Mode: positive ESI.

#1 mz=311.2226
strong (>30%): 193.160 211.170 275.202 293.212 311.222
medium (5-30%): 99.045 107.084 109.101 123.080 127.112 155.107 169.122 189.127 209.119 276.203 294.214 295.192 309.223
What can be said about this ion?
Ion formula C18H31O4+; adduct and structure open. Eluted at 233 s.
Peak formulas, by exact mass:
311.222 C18H31O4+ (precursor)
295.192 C17H27O4+ (loss of CH4)
293.212 C18H29O3+ (loss of H2O)
275.202 C18H27O2+ (loss of 2 H2O)
211.170 C13H23O2+
169.122 C10H17O2+
155.107 C9H15O2+
127.112 C8H15O+
123.080 C8H11O+
109.101 C8H13+
107.084 C8H11+
99.045 C5H7O2+

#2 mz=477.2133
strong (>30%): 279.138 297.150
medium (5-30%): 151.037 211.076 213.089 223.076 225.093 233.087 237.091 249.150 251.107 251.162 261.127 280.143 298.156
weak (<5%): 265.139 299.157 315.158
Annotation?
Ion C25H33O9+, likely [M+H]+ of C25H32O9; structure open. Eluted at 208 s.
Peak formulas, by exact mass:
315.158 C19H23O4+
297.150 C19H21O3+
279.138 C19H19O2+
261.127 C19H17O+
251.107 C17H15O2+
249.150 C15H21O3+
237.091 C16H13O2+
223.076 C15H11O2+
213.089 C14H13O2+
211.076 C14H11O2+

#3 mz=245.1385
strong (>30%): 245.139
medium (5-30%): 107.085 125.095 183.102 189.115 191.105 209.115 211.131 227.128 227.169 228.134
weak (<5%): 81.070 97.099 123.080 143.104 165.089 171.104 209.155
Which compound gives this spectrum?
Ion formula C12H21O5+; adduct and structure open. Eluted at 182 s.
Peak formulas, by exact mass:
245.139 C12H21O5+ (precursor)
227.128 C12H19O4+ (loss of H2O)
191.105 C12H15O2+ (loss of 3 H2O)
183.102 C10H15O3+ (loss of C2H6O2)
125.095 C8H13O+
123.080 C8H11O+
107.085 C8H11+
81.070 C6H9+

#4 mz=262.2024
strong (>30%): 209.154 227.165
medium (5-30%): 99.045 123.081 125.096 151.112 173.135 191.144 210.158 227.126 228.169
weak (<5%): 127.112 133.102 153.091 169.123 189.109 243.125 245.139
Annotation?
Ion C13H28NO4+, likely [M+NH4]+ of C13H24O4; structure open. Eluted at 183 s.
Peak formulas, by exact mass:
227.165 C13H23O3+ (loss of H2O + NH3)
209.154 C13H21O2+ (loss of 2 H2O + NH3)
191.144 C13H19O+ (loss of H9NO3)
151.112 C10H15O+
127.112 C8H15O+
125.096 C8H13O+
123.081 C8H11O+
99.045 C5H7O2+

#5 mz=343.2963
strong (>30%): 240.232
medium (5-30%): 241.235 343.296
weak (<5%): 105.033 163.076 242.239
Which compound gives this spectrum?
Ion formula C19H39N2O3+; adduct and structure open. Class: Carboxylic acids and derivatives. Eluted at 291 s.
Peak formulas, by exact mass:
343.296 C19H39N2O3+ (precursor)
240.232 C15H30NO+

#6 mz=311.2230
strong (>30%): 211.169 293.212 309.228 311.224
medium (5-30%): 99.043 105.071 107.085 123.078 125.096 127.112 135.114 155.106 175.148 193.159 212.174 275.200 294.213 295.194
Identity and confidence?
Ion formula C18H31O4+; adduct and structure open. Eluted at 232 s.
Peak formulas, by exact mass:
311.224 C18H31O4+ (precursor)
293.212 C18H29O3+ (loss of H2O)
275.200 C18H27O2+ (loss of 2 H2O)
211.169 C13H23O2+
193.159 C13H21O+
175.148 C13H19+
155.106 C9H15O2+
127.112 C8H15O+
125.096 C8H13O+
107.085 C8H11+
105.071 C8H9+
99.043 C5H7O2+

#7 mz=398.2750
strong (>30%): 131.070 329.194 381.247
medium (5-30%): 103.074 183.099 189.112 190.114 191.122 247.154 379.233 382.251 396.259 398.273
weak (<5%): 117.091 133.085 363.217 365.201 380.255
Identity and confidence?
Ion C18H40NO8+, likely [M+NH4]+ of C18H36O8; structure open. Eluted at 237 s.
Peak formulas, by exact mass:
398.273 C18H40NO8+ (precursor)
381.247 C18H37O8+ (loss of NH3)
189.112 C9H17O4+
133.085 C6H13O3+
131.070 C6H11O3+
117.091 C6H13O2+
Structure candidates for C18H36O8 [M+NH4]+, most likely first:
CC(O)COC(C)COC(C)COC(C)COC(C)COC(C)C(=O)O (in silico): 15%
CC(O)COC(C)COC(C)COC(C)C(=O)OC(C)COC(C)CO: 9%
CC(O)COC(C)COC(C)COC(C)COC(C)COCCC(=O)O: 5%
not listed: 71%

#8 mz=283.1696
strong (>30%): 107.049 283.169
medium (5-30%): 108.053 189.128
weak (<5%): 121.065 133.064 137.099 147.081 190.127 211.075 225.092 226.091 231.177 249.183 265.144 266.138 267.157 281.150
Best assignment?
Ion formula C19H23O2+; adduct and structure open. Possibly formed in the source. Eluted at 226 s.
Peak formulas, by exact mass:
283.169 C19H23O2+ (precursor)
189.128 C13H17O+ (loss of C6H6O)
133.064 C9H9O+
107.049 C7H7O+

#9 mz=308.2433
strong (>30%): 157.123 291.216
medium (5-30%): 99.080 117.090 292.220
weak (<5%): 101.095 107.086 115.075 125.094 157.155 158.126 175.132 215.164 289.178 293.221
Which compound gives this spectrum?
Ion C15H34NO5+, likely [M+NH4]+ of C15H30O5; structure open. Eluted at 256 s.
Peak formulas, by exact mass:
291.216 C15H31O5+ (loss of NH3)
157.123 C9H17O2+
117.090 C6H13O2+
99.080 C6H11O+
Structure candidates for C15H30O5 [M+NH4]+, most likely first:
C=CCOCC(C)OCC(C)OCC(C)OCC(C)O: 14%
not listed: 86%

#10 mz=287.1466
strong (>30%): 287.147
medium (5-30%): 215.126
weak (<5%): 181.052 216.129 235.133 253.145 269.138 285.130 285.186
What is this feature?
Ion C12H24NaO6+, likely [M+Na]+ of C12H24O6; structure open. Class: Carboxylic acids and derivatives. Eluted at 180 s.
Peak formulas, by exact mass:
287.147 C12H24NaO6+ (precursor)
269.138 C12H22NaO5+ (loss of H2O)
215.126 C9H20NaO4+ (loss of C3H4O2)
Structure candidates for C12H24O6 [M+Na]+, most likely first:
3-[2-[2-(2-propoxyethoxy)ethoxy]ethoxy]propanoic acid, CCCOCCOCCOCCOCCC(=O)O: 26%
CC(O)COC(C)COC(C)COC(C)C(=O)O (in silico): 5%
not listed: 69%

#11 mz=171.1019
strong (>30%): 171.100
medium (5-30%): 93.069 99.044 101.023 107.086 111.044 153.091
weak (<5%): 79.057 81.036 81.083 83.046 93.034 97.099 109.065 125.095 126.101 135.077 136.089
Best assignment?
Ion formula C9H15O3+; adduct and structure open. Eluted at 252 s.
Peak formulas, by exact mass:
171.100 C9H15O3+ (precursor)
153.091 C9H13O2+ (loss of H2O)
136.089 C9H12O+•
125.095 C8H13O+ (loss of CH2O2)
111.044 C6H7O2+ (loss of C3H8O)
109.065 C7H9O+ (loss of C2H6O2)
107.086 C8H11+ (loss of CH2O2 + H2O)
101.023 C4H5O3+ (loss of C5H10)
99.044 C5H7O2+ (loss of C4H8O)
93.069 C7H9+ (loss of C2H6O3)
93.034 C6H5O+ (loss of C3H10O2)

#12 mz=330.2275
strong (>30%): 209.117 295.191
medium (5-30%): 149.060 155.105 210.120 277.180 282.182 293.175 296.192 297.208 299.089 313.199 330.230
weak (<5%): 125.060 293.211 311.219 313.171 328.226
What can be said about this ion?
Ion C17H32NO5+, likely [M+NH4]+ of C17H28O5; structure open. Eluted at 238 s.
Peak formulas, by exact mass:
330.230 C17H32NO5+ (precursor)
313.199 C17H29O5+ (loss of NH3)
295.191 C17H27O4+ (loss of H2O + NH3)
277.180 C17H25O3+ (loss of 2 H2O + NH3)
155.105 C9H15O2+
149.060 C9H9O2+
125.060 C7H9O2+

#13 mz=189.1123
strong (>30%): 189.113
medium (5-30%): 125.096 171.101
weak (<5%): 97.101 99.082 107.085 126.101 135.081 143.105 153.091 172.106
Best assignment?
Putatively Azelaic acid (C9H16O4, [M+H]+): O=C(O)CCCCCCCC(=O)O. (Fatty Acyls). Eluted at 192 s.
Peak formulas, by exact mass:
189.113 C9H17O4+ (precursor)
171.101 C9H15O3+ (loss of H2O)
153.091 C9H13O2+ (loss of 2 H2O)
143.105 C8H15O2+ (loss of CH2O2)
135.081 C9H11O+ (loss of 3 H2O)
125.096 C8H13O+ (loss of CH2O2 + H2O)
107.085 C8H11+ (loss of CH6O4)
97.101 C7H13+ (loss of C2H4O4)

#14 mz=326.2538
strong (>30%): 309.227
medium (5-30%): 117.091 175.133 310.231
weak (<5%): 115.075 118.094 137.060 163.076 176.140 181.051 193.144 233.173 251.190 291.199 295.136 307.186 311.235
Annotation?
Ion C15H36NO6+, likely [M+NH4]+ of C15H32O6; structure open. Class: Organooxygen compounds. Eluted at 204 s.
Peak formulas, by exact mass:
309.227 C15H33O6+ (loss of NH3)
175.133 C9H19O3+
117.091 C6H13O2+
Structure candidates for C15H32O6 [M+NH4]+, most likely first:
OCCCOCCCOCCCOCCCOCCCO: 35%
PPG (5), CC(O)COC(C)COC(C)COC(C)COC(C)CO: 14%
CC(O)COCC(C)OC(C)COCC(C)OC(C)CO: 5%
not listed: 46%

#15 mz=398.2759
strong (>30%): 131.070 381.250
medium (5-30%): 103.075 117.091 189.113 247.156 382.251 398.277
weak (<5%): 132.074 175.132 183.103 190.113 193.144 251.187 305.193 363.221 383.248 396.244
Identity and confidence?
Ion C18H40NO8+, likely [M+NH4]+ of C18H36O8; structure open. Eluted at 232 s.
Peak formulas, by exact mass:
398.277 C18H40NO8+ (precursor)
381.250 C18H37O8+ (loss of NH3)
251.187 C12H27O5+
189.113 C9H17O4+
131.070 C6H11O3+
117.091 C6H13O2+
103.075 C5H11O2+
Structure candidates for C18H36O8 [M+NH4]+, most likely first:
CC(O)COC(C)COC(C)COC(C)COC(C)COC(C)C(=O)O (in silico): 14%
CC(O)COC(C)COC(C)COC(C)COC(C)COCCC(=O)O: 7%
CC(O)COC(C)COC(C)COC(C)C(=O)OC(C)COC(C)CO: 7%
not listed: 72%

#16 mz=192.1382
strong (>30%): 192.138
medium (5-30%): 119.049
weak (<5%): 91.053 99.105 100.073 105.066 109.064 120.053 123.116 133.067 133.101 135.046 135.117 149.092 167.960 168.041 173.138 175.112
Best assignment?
Ion formula C12H18NO+; adduct and structure open. Class: Benzene and substituted derivatives. Eluted at 262 s.
Peak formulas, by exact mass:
192.138 C12H18NO+ (precursor)
175.112 C12H15O+ (loss of NH3)
135.117 C10H15+ (loss of C2H3NO)
119.049 C8H7O+ (loss of C4H11N)
109.064 C7H9O+ (loss of C5H9N)

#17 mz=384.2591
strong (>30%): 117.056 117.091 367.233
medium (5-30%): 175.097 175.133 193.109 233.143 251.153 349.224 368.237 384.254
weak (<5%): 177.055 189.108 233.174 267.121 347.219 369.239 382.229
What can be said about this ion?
Ion C17H38NO8+, likely [M+NH4]+ of C17H34O8; structure open. Eluted at 217 s.
Peak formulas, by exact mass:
384.254 C17H38NO8+ (precursor)
367.233 C17H35O8+ (loss of NH3)
349.224 C17H33O7+ (loss of H2O + NH3)
177.055 C10H9O3+
175.133 C9H19O3+
175.097 C8H15O4+
117.091 C6H13O2+
117.056 C5H9O3+
Structure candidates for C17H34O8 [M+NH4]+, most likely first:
CC(CO)OCC(C)OCC(C)OCC(C)OCC(C)OCC(=O)O (in silico): 9%
CC(O)COC(C)COC(C)COC(C)COC(C)COCC(=O)O (in silico): 3%
not listed: 88%

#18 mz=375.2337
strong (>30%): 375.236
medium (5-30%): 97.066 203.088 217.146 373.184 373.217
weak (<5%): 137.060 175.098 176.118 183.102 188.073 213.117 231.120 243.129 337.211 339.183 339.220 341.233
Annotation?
Not annotated. Eluted at 213 s.

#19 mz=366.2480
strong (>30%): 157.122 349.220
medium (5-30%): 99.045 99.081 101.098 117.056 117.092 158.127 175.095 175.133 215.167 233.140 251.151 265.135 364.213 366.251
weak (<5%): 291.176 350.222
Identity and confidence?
Ion C17H36NO7+, likely [M+NH4]+ of C17H32O7; structure open. Eluted at 270 s.
Peak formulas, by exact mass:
366.251 C17H36NO7+ (precursor)
349.220 C17H33O7+ (loss of NH3)
251.151 C14H21NO3+•
233.140 C11H21O5+
215.167 C15H21N+•
175.133 C9H19O3+
175.095 C8H15O4+
157.122 C9H17O2+
117.092 C6H13O2+
99.081 C6H11O+

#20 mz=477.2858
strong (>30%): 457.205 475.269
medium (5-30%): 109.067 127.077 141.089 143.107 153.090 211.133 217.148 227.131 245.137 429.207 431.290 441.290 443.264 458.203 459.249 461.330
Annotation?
No annotation. Eluted at 272 s.

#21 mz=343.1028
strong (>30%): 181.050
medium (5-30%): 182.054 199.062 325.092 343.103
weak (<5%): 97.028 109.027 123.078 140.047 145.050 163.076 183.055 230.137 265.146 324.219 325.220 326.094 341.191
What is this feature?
Ion formula C15H19O9+; adduct and structure open. Class: Tannins. Eluted at 179 s.
Peak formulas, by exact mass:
343.103 C15H19O9+ (precursor)
325.092 C15H17O8+ (loss of H2O)
181.050 C9H9O4+

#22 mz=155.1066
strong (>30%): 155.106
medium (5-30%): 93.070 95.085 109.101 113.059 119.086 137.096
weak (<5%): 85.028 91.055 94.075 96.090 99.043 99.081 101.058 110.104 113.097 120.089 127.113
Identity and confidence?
Ion C9H15O2+, likely [M+H]+ of C9H14O2; structure open. Eluted at 220 s.
Peak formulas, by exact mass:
155.106 C9H15O2+ (precursor)
137.096 C9H13O+ (loss of H2O)
127.113 C8H15O+ (loss of CO)
119.086 C9H11+ (loss of 2 H2O)
113.059 C6H9O2+ (loss of C3H6)
109.101 C8H13+ (loss of CH2O2)
99.081 C6H11O+ (loss of C3H4O)
99.043 C5H7O2+ (loss of C4H8)
95.085 C7H11+ (loss of C2H4O2)
93.070 C7H9+ (loss of C2H6O2)
85.028 C4H5O2+ (loss of C5H10)
Structure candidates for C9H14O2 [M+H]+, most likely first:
5-pent-1-enyloxolan-2-one, CCCC=CC1CCC(=O)O1: 14%
5-(3-methylbut-1-enyl)oxolan-2-one, CC(C)C=CC1CCC(=O)O1: 4%
not listed: 82%

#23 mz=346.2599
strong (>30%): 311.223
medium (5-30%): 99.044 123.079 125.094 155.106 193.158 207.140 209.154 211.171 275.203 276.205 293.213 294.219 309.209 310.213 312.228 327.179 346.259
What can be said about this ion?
Ion C18H36NO5+, likely [M+NH4]+ of C18H32O5; structure open. Eluted at 234 s.
Peak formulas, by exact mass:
346.259 C18H36NO5+ (precursor)
311.223 C18H31O4+ (loss of H2O + NH3)
293.213 C18H29O3+ (loss of 2 H2O + NH3)
155.106 C9H15O2+
123.079 C8H11O+
99.044 C5H7O2+

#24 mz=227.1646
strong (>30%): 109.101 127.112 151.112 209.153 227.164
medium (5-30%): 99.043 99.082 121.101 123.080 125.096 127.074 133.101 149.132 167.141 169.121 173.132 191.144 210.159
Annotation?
Ion formula C13H23O3+; adduct and structure open. Eluted at 179 s.
Peak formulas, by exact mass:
227.164 C13H23O3+ (precursor)
209.153 C13H21O2+ (loss of H2O)
191.144 C13H19O+ (loss of 2 H2O)
173.132 C13H17+ (loss of 3 H2O)
169.121 C10H17O2+ (loss of C3H6O)
151.112 C10H15O+ (loss of C3H8O2)
149.132 C11H17+ (loss of C2H6O3)
133.101 C10H13+ (loss of C3H10O3)
127.112 C8H15O+
127.074 C7H11O2+
125.096 C8H13O+
123.080 C8H11O+
121.101 C9H13+
109.101 C8H13+
99.043 C5H7O2+

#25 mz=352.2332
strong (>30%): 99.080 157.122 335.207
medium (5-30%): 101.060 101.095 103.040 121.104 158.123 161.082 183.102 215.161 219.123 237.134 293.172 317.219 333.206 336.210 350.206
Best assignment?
Ion C16H34NO7+, likely [M+NH4]+ of C16H30O7; structure open. Eluted at 246 s.
Peak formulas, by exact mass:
335.207 C16H31O7+ (loss of NH3)
237.134 C10H21O6+
219.123 C10H19O5+
183.102 C10H15O3+
157.122 C9H17O2+
103.040 C4H7O3+
101.095 C6H13O+
101.060 C5H9O2+
99.080 C6H11O+

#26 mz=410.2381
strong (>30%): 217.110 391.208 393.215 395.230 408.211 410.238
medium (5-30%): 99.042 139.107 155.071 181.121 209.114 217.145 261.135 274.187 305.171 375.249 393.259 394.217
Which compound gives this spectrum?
Unknown. Eluted at 213 s.

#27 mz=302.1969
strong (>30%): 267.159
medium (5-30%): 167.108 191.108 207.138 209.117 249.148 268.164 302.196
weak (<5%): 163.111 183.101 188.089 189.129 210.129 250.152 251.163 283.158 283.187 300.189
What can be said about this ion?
Ion C15H28NO5+, likely [M+NH4]+ of C15H24O5; structure open. Eluted at 195 s.
Peak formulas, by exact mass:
302.196 C15H28NO5+ (precursor)
267.159 C15H23O4+ (loss of H2O + NH3)
249.148 C15H21O3+ (loss of 2 H2O + NH3)
209.117 C12H17O3+ (loss of C3H11NO2)
207.138 C13H19O2+ (loss of C2H9NO3)
191.108 C12H15O2+
167.108 C10H15O2+

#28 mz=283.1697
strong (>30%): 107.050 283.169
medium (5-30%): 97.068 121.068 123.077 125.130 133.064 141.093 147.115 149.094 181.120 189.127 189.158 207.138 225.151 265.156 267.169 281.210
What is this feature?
Ion formula C19H23O2+; adduct and structure open. Eluted at 273 s.
Peak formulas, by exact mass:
283.169 C19H23O2+ (precursor)
207.138 C13H19O2+ (loss of C6H4)
189.127 C13H17O+ (loss of C6H6O)
133.064 C9H9O+
107.050 C7H7O+

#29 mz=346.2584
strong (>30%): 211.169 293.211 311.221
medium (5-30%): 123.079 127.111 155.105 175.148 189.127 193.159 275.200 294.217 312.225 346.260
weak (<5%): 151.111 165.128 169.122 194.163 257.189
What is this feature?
Ion C18H36NO5+, likely [M+NH4]+ of C18H32O5; structure open. Eluted at 236 s.
Peak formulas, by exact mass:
346.260 C18H36NO5+ (precursor)
311.221 C18H31O4+ (loss of H2O + NH3)
293.211 C18H29O3+ (loss of 2 H2O + NH3)
275.200 C18H27O2+ (loss of H9NO3)
211.169 C13H23O2+
189.127 C13H17O+
175.148 C13H19+
169.122 C10H17O2+
165.128 C11H17O+
127.111 C8H15O+
123.079 C8H11O+

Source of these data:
Source given for the study: Homo sapiens
MS platform: maXis
Preparation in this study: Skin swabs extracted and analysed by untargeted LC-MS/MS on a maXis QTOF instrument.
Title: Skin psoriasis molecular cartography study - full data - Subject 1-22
